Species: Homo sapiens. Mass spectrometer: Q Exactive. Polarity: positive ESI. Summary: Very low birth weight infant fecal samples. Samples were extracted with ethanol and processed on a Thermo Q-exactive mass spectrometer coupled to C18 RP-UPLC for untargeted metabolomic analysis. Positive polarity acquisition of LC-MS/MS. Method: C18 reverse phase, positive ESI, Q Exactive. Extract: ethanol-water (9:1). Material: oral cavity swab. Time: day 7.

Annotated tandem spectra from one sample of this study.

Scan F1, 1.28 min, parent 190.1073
81.0701/153 "C6H9+ (C2H7NO4 lost)"|93.0699/164 "C7H9+ (CH7NO4 lost)"|105.0699/99|107.0854/90|109.0649/204 "C7H9O+ (CH7NO3 lost)"|111.0442/137 "C6H7O2+ (C2H9NO2 lost)"|111.0806/83 "C7H11O+ (CH5NO3 lost)"|119.0857/64|127.0755/207 "C7H11O2+ (CH5NO2 lost)"|131.0856/117|137.0598/985 "C8H9O2+ (2 H2O + NH3 lost)"|138.0632/118|139.9822/74|145.1011/105|147.1169/166|149.0962/143|155.0704/408 "C8H11O3+ (H2O + NH3 lost)"|155.1067/128|167.9772/132|171.1172/71|173.0811/999 "C8H13O4+ (NH3 lost)"|174.0844/106.
Best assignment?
C8H16NO4+; most likely C8H12O4 as [M+NH4]+. No structure assigned.

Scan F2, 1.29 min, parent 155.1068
56.9653/64|67.0546/725 "C5H7+ (C4H8O2 lost)"|69.0702/96 "C5H9+ (C4H6O2 lost)"|71.0495/230 "C4H7O+ (C5H8O lost)"|79.0544/92 "C6H7+ (C3H8O2 lost)"|81.0701/289 "C6H9+ (C3H6O2 lost)"|83.0493/69 "C5H7O+ (C4H8O lost)"|85.0649/195 "C5H9O+ (C4H6O lost)"|93.0700/209 "C7H9+ (C2H6O2 lost)"|95.0492/804 "C6H7O+ (C3H8O lost)"|95.0856/558 "C7H11+ (C2H4O2 lost)"|96.0525/85|97.0649/948 "C6H9O+ (C3H6O lost)"|99.0441/553 "C5H7O2+ (C4H8 lost)"|109.0649/335 "C7H9O+ (C2H6O lost)"|109.1013/304 "C8H13+ (CH2O2 lost)"|111.0441/197 "C6H7O2+ (C3H8 lost)"|111.0805/265 "C7H11O+ (C2H4O lost)"|127.0754/87 "C7H11O2+ (C2H4 lost)"|137.0598/93|137.0962/210 "C9H13O+ (H2O lost)"|155.1068/999 "precursor".
Identity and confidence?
Composition C9H15O2+; not identified further.

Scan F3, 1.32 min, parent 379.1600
69.0338/43 "C4H5O+"|73.0650/121 "C4H9O+"|81.0337/56 "C5H5O+"|85.0285/209 "C4H5O2+"|97.0285/133 "C5H5O2+"|99.0441/85 "C5H7O2+"|101.0598/184 "C5H9O2+"|103.0390/170 "C4H7O3+"|109.0285/76 "C6H5O2+"|121.0648/50 "C8H9O+"|127.0390/318 "C6H7O3+"|145.0496/54 "C6H9O4+"|181.0860/999 "C10H13O3+ (C6H14O7 lost)"|182.0894/139|199.0965/506 "C10H15O4+ (C6H12O6 lost)"|200.1000/78|259.1173/64 "C12H19O6+ (C4H8O4 lost)".
Identity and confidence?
C16H27O10+; most likely C16H26O10 as [M+H]+. No structure assigned.

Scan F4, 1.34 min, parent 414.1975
69.0338/56 "C4H5O+"|73.0651/144 "C4H9O+"|85.0285/662 "C4H5O2+"|97.0285/155 "C5H5O2+"|99.0440/125 "C5H7O2+"|101.0597/71 "C5H9O2+"|103.0390/749 "C4H7O3+"|109.0283/87 "C6H5O2+"|127.0390/999 "C6H7O3+"|128.0422/73|140.0683/45|145.0496/582 "C6H9O4+"|163.0602/466 "C6H11O5+"|187.0601/60 "C8H11O5+"|199.0964/44 "C10H15O4+"|213.1097/388|223.0938/88|225.1093/55|259.1170/160|271.0810/56|289.0926/63|307.1015/96.
Best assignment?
C16H32NO11+; most likely C16H28O11 as [M+NH4]+. No structure assigned.

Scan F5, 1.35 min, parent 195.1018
55.0183/463 "C3H3O+ (C8H12O2 lost)"|58.0656/192|79.0544/124 "C6H7+ (C5H8O3 lost)"|81.0700/107 "C6H9+ (C5H6O3 lost)"|93.0699/220 "C7H9+ (C4H6O3 lost)"|99.0804/176 "C6H11O+ (C5H4O2 lost)"|105.0700/102 "C8H9+ (C3H6O3 lost)"|107.0855/595 "C8H11+ (C3H4O3 lost)"|109.0649/169 "C7H9O+ (C4H6O2 lost)"|121.1012/600|131.0855/187 "C10H11+ (CH2O2 + H2O lost)"|135.0441/597 "C8H7O2+ (C3H8O lost)"|135.0804/720|138.0661/114|141.0547/805 "C7H9O3+ (C4H6 lost)"|149.0962/999 "C10H13O+ (CH2O2 lost)"|150.0549/112|150.1006/108|153.0911/158 "C9H13O2+ (C2H2O lost)"|161.0485/168|177.0911/340 "C11H13O2+ (H2O lost)"|195.1011/665 "precursor".
Annotation?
Composition C11H15O3+; not identified further.

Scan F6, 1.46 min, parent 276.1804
71.0495/50 "C4H7O+"|87.0442/387 "C4H7O2+ (C9H19NO3 lost)"|95.0491/85 "C6H7O+ (C7H19NO4 lost)"|97.0648/44 "C6H9O+ (C7H17NO4 lost)"|99.0441/69 "C5H7O2+ (C8H19NO3 lost)"|109.0647/67 "C7H9O+ (C6H17NO4 lost)"|111.0805/49 "C7H11O+ (C6H15NO4 lost)"|113.0599/63 "C6H9O2+ (C7H17NO3 lost)"|127.0754/96 "C7H11O2+ (C6H15NO3 lost)"|139.0754/100 "C8H11O2+ (C5H15NO3 lost)"|141.0547/88 "C7H9O3+ (C6H17NO2 lost)"|155.0704/189|157.0861/168 "C8H13O3+ (C5H13NO2 lost)"|171.1017/86 "C9H15O3+ (C4H11NO2 lost)"|195.1017/42 "C11H15O3+ (C2H11NO2 lost)"|199.0966/999 "C10H15O4+ (C3H11NO lost)"|200.1001/125|217.1072/287 "C10H17O5+ (C3H9N lost)"|223.0966/57|223.1323/42 "C13H19O3+ (2 H2O + NH3 lost)"|241.1074/52|276.1804/839 "precursor".
Which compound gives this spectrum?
Composition C13H26NO5+; not identified further.

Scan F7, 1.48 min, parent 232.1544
71.0495/90 "C4H7O+ (C7H15NO3 lost)"|81.0700/42 "C6H9+ (C5H13NO4 lost)"|107.0492/114 "C7H7O+ (C4H15NO3 lost)"|109.0649/61 "C7H9O+ (C4H13NO3 lost)"|111.0441/60 "C6H7O2+ (C5H15NO2 lost)"|125.0597/41 "C7H9O2+ (C4H13NO2 lost)"|133.1012/64|137.0962/44 "C9H13O+ (C2H9NO3 lost)"|161.0963/176 "C11H13O+ (H9NO3 lost)"|171.0654/47|179.1068/999 "C11H15O2+ (2 H2O + NH3 lost)"|180.1102/129|197.1173/281 "C11H17O3+ (H2O + NH3 lost)".
What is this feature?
C11H22NO4+; most likely C11H18O4 as [M+NH4]+. No structure assigned.

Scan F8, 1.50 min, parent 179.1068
55.0183/179 "C3H3O+ (C8H12O lost)"|71.0494/781 "C4H7O+ (C7H8O lost)"|91.0543/282 "C7H7+ (C4H8O2 lost)"|93.0699/215 "C7H9+ (C4H6O2 lost)"|95.0492/236 "C6H7O+ (C5H8O lost)"|97.0284/224 "C5H5O2+ (C6H10 lost)"|105.0699/368 "C8H9+ (C3H6O2 lost)"|107.0492/749 "C7H7O+ (C4H8O lost)"|107.0855/179 "C8H11+ (C3H4O2 lost)"|109.0649/247 "C7H9O+ (C4H6O lost)"|109.1013/180 "C8H13+ (C3H2O2 lost)"|119.0492/325 "C8H7O+ (C3H8O lost)"|119.0856/363 "C9H11+ (C2H4O2 lost)"|121.0648/342 "C8H9O+ (C3H6O lost)"|133.0649/146 "C9H9O+ (C2H6O lost)"|133.1012/822|137.0961/278 "C9H13O+ (C2H2O lost)"|143.0856/270 "C11H11+ (2 H2O lost)"|147.0441/500|151.1118/315 "C10H15O+ (CO lost)"|161.0962/824 "C11H13O+ (H2O lost)"|179.1067/999 "precursor".
Which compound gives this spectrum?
Composition C11H15O2+; not identified further.

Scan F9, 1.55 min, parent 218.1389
71.0494/42 "C4H7O+ (C6H13NO3 lost)"|93.0700/51 "C7H9+ (C3H11NO4 lost)"|95.0856/40 "C7H11+ (C3H9NO4 lost)"|97.0649/42 "C6H9O+ (C4H11NO3 lost)"|99.0441/313 "C5H7O2+ (C5H13NO2 lost)"|123.0805/90|125.0598/45 "C7H9O2+ (C3H11NO2 lost)"|127.0754/77 "C7H11O2+ (C3H9NO2 lost)"|137.0962/77 "C9H13O+ (CH7NO3 lost)"|141.0910/56 "C8H13O2+ (C2H7NO2 lost)"|155.1068/140 "C9H15O2+ (CH5NO2 lost)"|165.0912/280 "C10H13O2+ (2 H2O + NH3 lost)"|183.1018/999 "C10H15O3+ (H2O + NH3 lost)"|184.1051/133.
Best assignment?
C10H20NO4+; most likely C10H16O4 as [M+NH4]+. No structure assigned.
Ranked candidates for C10H16O4 [M+NH4]+: 0.18 6,9-dioxo-decanoic acid, CC(=O)CCC(=O)CCCCC(=O)O; 0.82 none of these

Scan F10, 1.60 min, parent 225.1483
71.0494/211 "C4H7O+ (C9H14O2 lost)"|85.0649/716 "C5H9O+ (C8H12O2 lost)"|95.0491/294 "C6H7O+ (C7H14O2 lost)"|99.0441/387 "C5H7O2+ (C8H14O lost)"|107.0855/436 "C8H11+ (C5H10O3 lost)"|109.0648/220 "C7H9O+ (C6H12O2 lost)"|111.0805/336 "C7H11O+ (C6H10O2 lost)"|119.0492/236 "C8H7O+ (C5H14O2 lost)"|119.0856/224 "C9H11+ (C4H10O3 lost)"|123.0804/283|125.0961/196|137.0961/230 "C9H13O+ (C4H8O2 lost)"|139.0754/196 "C8H11O2+ (C5H10O lost)"|147.0441/226|147.1168/276 "C11H15+ (C2H6O3 lost)"|149.0961/529 "C10H13O+ (C3H8O2 lost)"|165.0911/213 "C10H13O2+ (C3H8O lost)"|175.0390/574|189.1274/217 "C13H17O+ (2 H2O lost)"|207.0653/653|207.1380/999 "C13H19O2+ (H2O lost)"|225.1484/208 "precursor".
What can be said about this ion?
Composition C13H21O3+; not identified further.

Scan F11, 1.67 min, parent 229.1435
71.0494/125 "C4H7O+ (C8H14O3 lost)"|93.0699/103 "C7H9+ (C5H12O4 lost)"|95.0491/588 "C6H7O+ (C6H14O3 lost)"|95.0855/54 "C7H11+ (C5H10O4 lost)"|99.0440/999 "C5H7O2+ (C7H14O2 lost)"|100.0473/55|107.0855/50 "C8H11+ (C4H10O4 lost)"|109.0648/280 "C7H9O+ (C5H12O3 lost)"|111.0804/48 "C7H11O+ (C5H10O3 lost)"|123.0804/42|133.1012/133|135.0804/418|136.0838/42|151.1118/120 "C10H15O+ (C2H6O3 lost)"|153.0910/222 "C9H13O2+ (C3H8O2 lost)"|169.1223/246 "C10H17O2+ (C2H4O2 lost)"|175.1117/89 "C12H15O+ (3 H2O lost)"|193.1223/80 "C12H17O2+ (2 H2O lost)"|211.1329/58 "C12H19O3+ (H2O lost)".
Which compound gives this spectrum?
C12H21O4+; most likely C12H20O4 as [M+H]+. No structure assigned.

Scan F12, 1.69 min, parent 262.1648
81.0700/526 "C6H9+ (C6H15NO5 lost)"|95.0491/416 "C6H7O+ (C6H17NO4 lost)"|95.0855/303 "C7H11+ (C5H13NO5 lost)"|99.0441/384 "C5H7O2+ (C7H17NO3 lost)"|101.0597/265 "C5H9O2+ (C7H15NO3 lost)"|123.0804/710|125.0597/244 "C7H9O2+ (C5H15NO3 lost)"|139.0754/217 "C8H11O2+ (C4H13NO3 lost)"|141.0910/357 "C8H13O2+ (C4H11NO3 lost)"|149.0962/237 "C10H13O+ (C2H11NO4 lost)"|151.0755/326 "C9H11O2+ (C3H13NO3 lost)"|153.0910/238 "C9H13O2+ (C3H11NO3 lost)"|163.1118/313 "C11H15O+ (CH9NO4 lost)"|167.1068/646 "C10H15O2+ (C2H9NO3 lost)"|169.0860/322 "C9H13O3+ (C3H11NO2 lost)"|179.1067/344 "C11H15O2+ (CH9NO3 lost)"|181.1223/259 "C11H17O2+ (CH7NO3 lost)"|191.1066/366 "C12H15O2+ (H9NO3 lost)"|197.1173/513 "C11H17O3+ (CH7NO2 lost)"|209.1173/999 "C12H17O3+ (2 H2O + NH3 lost)"|227.1279/703 "C12H19O4+ (H2O + NH3 lost)"|245.1383/579 "C12H21O5+ (NH3 lost)".
Best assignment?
C12H24NO5+; most likely C12H20O5 as [M+NH4]+. No structure assigned.

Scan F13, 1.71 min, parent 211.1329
71.0494/112 "C4H7O+ (C8H12O2 lost)"|93.0698/73 "C7H9+ (C5H10O3 lost)"|95.0491/475 "C6H7O+ (C6H12O2 lost)"|99.0440/999 "C5H7O2+ (C7H12O lost)"|100.0472/55|109.0647/221 "C7H9O+ (C5H10O2 lost)"|133.1011/73|135.0803/153|151.1117/99 "C10H15O+ (C2H4O2 lost)"|153.0909/160 "C9H13O2+ (C3H6O lost)"|169.1222/235 "C10H17O2+ (C2H2O lost)"|211.1326/43 "precursor".
What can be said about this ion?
Composition C12H19O3+; not identified further.

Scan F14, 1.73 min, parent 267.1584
59.0496/153 "C3H7O+"|93.0699/133 "C7H9+ (C8H14O4 lost)"|95.0855/134 "C7H11+ (C8H12O4 lost)"|99.0440/366 "C5H7O2+ (C10H16O2 lost)"|101.0597/191 "C5H9O2+ (C10H14O2 lost)"|107.0855/146 "C8H11+ (C7H12O4 lost)"|109.0648/159 "C7H9O+ (C8H14O3 lost)"|111.0804/175 "C7H11O+ (C8H12O3 lost)"|121.1012/205|123.0804/268|125.0597/212 "C7H9O2+ (C8H14O2 lost)"|141.0910/140 "C8H13O2+ (C7H10O2 lost)"|149.0962/261 "C10H13O+ (C5H10O3 lost)"|167.1067/295 "C10H15O2+ (C5H8O2 lost)"|189.1274/254 "C13H17O+ (C2H6O3 lost)"|191.1067/320 "C12H15O2+ (C3H8O2 lost)"|207.1380/196 "C13H19O2+ (C2H4O2 lost)"|209.1173/999 "C12H17O3+ (C3H6O lost)"|210.1208/133|231.1381/204 "C15H19O2+ (2 H2O lost)"|249.1483/518 "C15H21O3+ (H2O lost)"|267.1573/427 "precursor".
What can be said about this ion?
Composition C15H23O4+; not identified further.

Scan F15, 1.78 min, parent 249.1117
129.0699/80 "C10H9+ (C4H8O4 lost)"|131.0856/140 "C10H11+ (C4H6O4 lost)"|143.0857/40 "C11H11+ (C3H6O4 lost)"|157.0649/54 "C11H9O+ (C3H8O3 lost)"|159.0806/265 "C11H11O+ (C3H6O3 lost)"|160.0839/33|161.0962/87 "C11H13O+ (C3H4O3 lost)"|167.1068/31 "C10H15O2+ (C4H2O2 lost)"|170.0724/30 "C12H10O+•"|171.0804/63 "C12H11O+ (C2H6O3 lost)"|173.0600/31 "C11H9O2+ (C3H8O2 lost)"|187.0754/211 "C12H11O2+ (C2H6O2 lost)"|188.0793/33|189.0910/113 "C12H13O2+ (C2H4O2 lost)"|195.1017/48 "C11H15O3+ (C3H2O lost)"|197.1176/31|204.0783/108 "C12H12O3+•"|213.1121/30|216.0786/33 "C13H12O3+•"|221.1174/36 "C13H17O3+ (CO lost)"|231.1019/87 "C14H15O3+ (H2O lost)"|249.1120/999 "precursor".
Which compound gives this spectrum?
Composition C14H17O4+; not identified further.

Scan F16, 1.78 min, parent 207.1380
95.0855/127 "C7H11+ (C6H8O2 lost)"|105.0699/46 "C8H9+ (C5H10O2 lost)"|107.0855/158 "C8H11+ (C5H8O2 lost)"|119.0856/70 "C9H11+ (C4H8O2 lost)"|121.1012/63|123.0804/140|147.1169/61 "C11H15+ (C2H4O2 lost)"|149.0962/999 "C10H13O+ (C3H6O lost)"|150.0994/114|161.1325/51 "C12H17+ (CH2O2 lost)"|165.1275/68 "C11H17O+ (C2H2O lost)"|189.1274/69 "C13H17O+ (H2O lost)"|207.1381/539 "precursor".
What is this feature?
Composition C13H19O2+; not identified further.

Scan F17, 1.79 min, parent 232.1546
81.0700/224 "C6H9+ (C5H13NO4 lost)"|93.0699/164 "C7H9+ (C4H13NO4 lost)"|95.0855/202 "C7H11+ (C4H11NO4 lost)"|97.0285/183 "C5H5O2+ (C6H17NO2 lost)"|109.0649/154 "C7H9O+ (C4H13NO3 lost)"|109.1013/216 "C8H13+ (C3H9NO4 lost)"|111.0805/185 "C7H11O+ (C4H11NO3 lost)"|115.0391/161 "C5H7O3+ (C6H15NO lost)"|119.0856/264 "C9H11+ (C2H11NO4 lost)"|125.0596/151 "C7H9O2+ (C4H13NO2 lost)"|133.1012/628|135.1169/282 "C10H15+ (CH7NO4 lost)"|137.0961/176 "C9H13O+ (C2H9NO3 lost)"|139.0755/153 "C8H11O2+ (C3H11NO2 lost)"|151.1119/410 "C10H15O+ (CH7NO3 lost)"|155.1068/192 "C9H15O2+ (C2H7NO2 lost)"|173.1175/175 "C9H17O3+ (C2H5NO lost)"|178.0946/180|179.1068/999 "C11H15O2+ (2 H2O + NH3 lost)"|196.1051/151|197.1175/712 "C11H17O3+ (H2O + NH3 lost)"|215.1277/237 "C11H19O4+ (NH3 lost)".
Identity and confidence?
Composition C11H22NO4+; not identified further.

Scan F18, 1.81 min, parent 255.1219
95.0492/236 "C6H7O+ (C7H12O4 lost)"|97.0648/220 "C6H9O+ (C7H10O4 lost)"|99.0441/577 "C5H7O2+ (C8H12O3 lost)"|109.0648/565 "C7H9O+ (C6H10O4 lost)"|111.0805/329 "C7H11O+ (C6H8O4 lost)"|121.0648/259 "C8H9O+ (C5H10O4 lost)"|123.0805/221|125.0598/470 "C7H9O2+ (C6H10O3 lost)"|131.0855/194 "C10H11+ (C3H8O5 lost)"|135.0441/442 "C8H7O2+ (C5H12O3 lost)"|135.0804/199|149.0962/324 "C10H13O+ (C3H6O4 lost)"|153.0910/194 "C9H13O2+ (C4H6O3 lost)"|159.0805/305 "C11H11O+ (C2H8O4 lost)"|173.0963/249 "C12H13O+ (CH6O4 lost)"|177.0911/694 "C11H13O2+ (C2H6O3 lost)"|191.1067/601 "C12H15O2+ (CH2O2 + H2O lost)"|195.1015/278 "C11H15O3+ (C2H4O2 lost)"|209.1171/193 "C12H17O3+ (CH2O2 lost)"|219.1019/999 "C13H15O3+ (2 H2O lost)"|237.1122/985 "C13H17O4+ (H2O lost)"|255.1208/778 "precursor".
What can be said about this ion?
Composition C13H19O5+; not identified further.

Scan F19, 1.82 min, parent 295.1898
69.0338/165 "C4H5O+"|71.0495/539 "C4H7O+"|81.0701/218 "C6H9+"|93.0700/462 "C7H9+"|95.0856/660 "C7H11+"|97.0648/224 "C6H9O+ (C11H18O3 lost)"|99.0441/184 "C5H7O2+ (C12H20O2 lost)"|107.0856/551 "C8H11+ (C9H16O4 lost)"|109.0649/228 "C7H9O+ (C10H18O3 lost)"|109.1013/381 "C8H13+ (C9H14O4 lost)"|121.1012/395|123.0806/177|125.0598/428 "C7H9O2+ (C10H18O2 lost)"|125.0963/187|127.1119/238 "C8H15O+ (C9H12O3 lost)"|129.0547/232 "C6H9O3+ (C11H18O lost)"|149.0965/176 "C10H13O+ (C7H14O3 lost)"|149.1327/868 "C11H17+ (C6H10O4 lost)"|163.1119/197 "C11H15O+ (C6H12O3 lost)"|167.1432/999 "C11H19O+ (C6H8O3 lost)"|191.1068/213 "C12H15O2+ (C5H12O2 lost)"|209.1174/928 "C12H17O3+ (C5H10O lost)".
What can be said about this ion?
C17H27O4+; most likely C17H26O4 as [M+H]+. No structure assigned.

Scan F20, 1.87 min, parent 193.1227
81.0700/96 "C6H9+ (C6H8O2 lost)"|91.0543/113 "C7H7+ (C5H10O2 lost)"|93.0699/198 "C7H9+ (C5H8O2 lost)"|95.0855/99 "C7H11+ (C5H6O2 lost)"|105.0699/351 "C8H9+ (C4H8O2 lost)"|107.0856/171 "C8H11+ (C4H6O2 lost)"|109.0648/147 "C7H9O+ (C5H8O lost)"|119.0855/244 "C9H11+ (C3H6O2 lost)"|120.0810/211|123.0805/102|133.0650/152 "C9H9O+ (C3H8O lost)"|133.1012/999|134.1046/150|135.0441/206 "C8H7O2+ (C4H10 lost)"|135.0804/250|147.0805/159 "C10H11O+ (C2H6O lost)"|147.1169/249 "C11H15+ (CH2O2 lost)"|151.1118/180 "C10H15O+ (C2H2O lost)"|161.0598/122|165.1275/189 "C11H17O+ (CO lost)"|175.1117/216 "C12H15O+ (H2O lost)"|193.1223/448 "precursor".
Which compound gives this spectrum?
Level 4: C12H17O2+.

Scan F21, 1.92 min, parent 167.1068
79.0544/237 "C6H7+ (C4H8O2 lost)"|81.0700/413 "C6H9+ (C4H6O2 lost)"|84.9598/137|85.0649/249 "C5H9O+ (C5H6O lost)"|93.0699/391 "C7H9+ (C3H6O2 lost)"|95.0491/139 "C6H7O+ (C4H8O lost)"|95.0855/188 "C7H11+ (C3H4O2 lost)"|97.0648/145 "C6H9O+ (C4H6O lost)"|107.0855/674 "C8H11+ (C2H4O2 lost)"|109.0530/142|109.0648/814 "C7H9O+ (C3H6O lost)"|121.0648/156 "C8H9O+ (C2H6O lost)"|121.1011/999|123.0804/219|123.1168/121 "C9H15+ (CO2 lost)"|125.0597/145 "C7H9O2+ (C3H6 lost)"|125.0961/235|131.0855/198 "C10H11+ (2 H2O lost)"|139.1117/148 "C9H15O+ (CO lost)"|149.0599/188|149.0962/347 "C10H13O+ (H2O lost)"|167.1066/359 "precursor".
What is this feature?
Composition C10H15O2+; not identified further.

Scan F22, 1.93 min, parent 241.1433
71.0494/208 "C4H7O+ (C9H14O3 lost)"|95.0491/154 "C6H7O+ (C7H14O3 lost)"|95.0855/85 "C7H11+ (C6H10O4 lost)"|97.0648/95 "C6H9O+ (C7H12O3 lost)"|99.0440/999 "C5H7O2+ (C8H14O2 lost)"|107.0855/95 "C8H11+ (C5H10O4 lost)"|109.0648/116 "C7H9O+ (C6H12O3 lost)"|111.0804/101 "C7H11O+ (C6H10O3 lost)"|113.0597/101 "C6H9O2+ (C7H12O2 lost)"|119.0856/91 "C9H11+ (C4H10O4 lost)"|123.0804/198|127.0754/75 "C7H11O2+ (C6H10O2 lost)"|135.0804/115|137.0961/107 "C9H13O+ (C4H8O3 lost)"|141.0910/122 "C8H13O2+ (C5H8O2 lost)"|145.1012/69 "C11H13+ (C2H8O4 lost)"|163.1117/171 "C11H15O+ (C2H6O3 lost)"|165.0911/84 "C10H13O2+ (C3H8O2 lost)"|181.1222/84 "C11H17O2+ (C2H4O2 lost)"|205.1223/139 "C13H17O2+ (2 H2O lost)"|223.1329/199 "C13H19O3+ (H2O lost)"|241.1420/71 "precursor".
Best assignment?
Composition C13H21O4+; not identified further.
Ranked candidates for C13H20O4 [M+H]+: 0.10 tridecane-2,5,8,11-tetrone, CCC(=O)CCC(=O)CCC(=O)CCC(C)=O; 0.06 tridecane-2,5,8,12-tetrone, CC(=O)CCCC(=O)CCC(=O)CCC(C)=O; 0.06 tridecane-2,5,9,12-tetrone, CC(=O)CCC(=O)CCCC(=O)CCC(C)=O; 0.78 none of these

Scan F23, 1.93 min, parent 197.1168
71.0494/323 "C4H7O+ (C7H10O2 lost)"|81.0700/595 "C6H9+ (C5H8O3 lost)"|93.0699/521 "C7H9+ (C4H8O3 lost)"|95.0491/397 "C6H7O+ (C5H10O2 lost)"|95.0855/444 "C7H11+ (C4H6O3 lost)"|99.0440/330 "C5H7O2+ (C6H10O lost)"|105.0699/309 "C8H9+ (C3H8O3 lost)"|107.0855/605 "C8H11+ (C3H6O3 lost)"|109.0648/578 "C7H9O+ (C4H8O2 lost)"|109.1012/869 "C8H13+ (C3H4O3 lost)"|119.0856/724 "C9H11+ (C2H6O3 lost)"|123.0804/430|133.1012/919|137.0598/329 "C8H9O2+ (C3H8O lost)"|137.0961/999 "C9H13O+ (C2H4O2 lost)"|151.0391/499|151.0755/799 "C9H11O2+ (C2H6O lost)"|151.1118/796 "C10H15O+ (CH2O2 lost)"|161.0961/673 "C11H13O+ (2 H2O lost)"|179.0705/486|179.1066/818 "C11H15O2+ (H2O lost)"|197.1171/606 "precursor".
Annotation?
Level 3: related to the [M+H-H2O]+ ion of 5-(6-Methyl-6-hydroxyheptyl)furan-2(5H)-one, CC(C)(O)CCCCCC1C=CC(=O)O1, with +O -CH2 (+1.9793 Da). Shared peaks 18, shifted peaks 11. Ion formula C11H17O3+. The link is tentative.

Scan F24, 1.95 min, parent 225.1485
71.0494/201 "C4H7O+ (C9H14O2 lost)"|93.0699/77 "C7H9+ (C6H12O3 lost)"|95.0491/149 "C6H7O+ (C7H14O2 lost)"|97.0648/77 "C6H9O+ (C7H12O2 lost)"|99.0441/999 "C5H7O2+ (C8H14O lost)"|107.0855/140 "C8H11+ (C5H10O3 lost)"|109.0648/114 "C7H9O+ (C6H12O2 lost)"|109.1012/122 "C8H13+ (C5H8O3 lost)"|111.0804/105 "C7H11O+ (C6H10O2 lost)"|119.0856/137 "C9H11+ (C4H10O3 lost)"|121.0648/67 "C8H9O+ (C5H12O2 lost)"|121.1012/162|123.0804/229|125.0961/143|137.0962/85 "C9H13O+ (C4H8O2 lost)"|139.0754/93 "C8H11O2+ (C5H10O lost)"|147.1169/79 "C11H15+ (C2H6O3 lost)"|149.0962/237 "C10H13O+ (C3H8O2 lost)"|161.1326/97 "C12H17+ (CH2O2 + H2O lost)"|165.1275/92 "C11H17O+ (C2H4O2 lost)"|189.1274/119 "C13H17O+ (2 H2O lost)"|207.1380/282 "C13H19O2+ (H2O lost)".
What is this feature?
Composition C13H21O3+; not identified further.

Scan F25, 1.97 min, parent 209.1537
69.0338/138 "C4H5O+ (C9H16O lost)"|71.0494/399 "C4H7O+ (C9H14O lost)"|81.0700/126 "C6H9+ (C7H12O2 lost)"|85.0649/153 "C5H9O+ (C8H12O lost)"|93.0699/215 "C7H9+ (C6H12O2 lost)"|95.0855/112 "C7H11+ (C6H10O2 lost)"|99.0441/346 "C5H7O2+ (C8H14 lost)"|99.0804/181 "C6H11O+ (C7H10O lost)"|107.0855/169 "C8H11+ (C5H10O2 lost)"|109.0648/121 "C7H9O+ (C6H12O lost)"|109.1012/196 "C8H13+ (C5H8O2 lost)"|121.1012/131|123.0804/999|125.0961/356|133.1012/393|135.0804/158|149.1326/116 "C11H17+ (C2H4O2 lost)"|151.1118/522 "C10H15O+ (C3H6O lost)"|153.0911/147 "C9H13O2+ (C4H8 lost)"|173.1326/170 "C13H17+ (2 H2O lost)"|191.1430/130 "C13H19O+ (H2O lost)"|209.1538/208 "precursor".
Which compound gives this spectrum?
Composition C13H21O2+; not identified further.
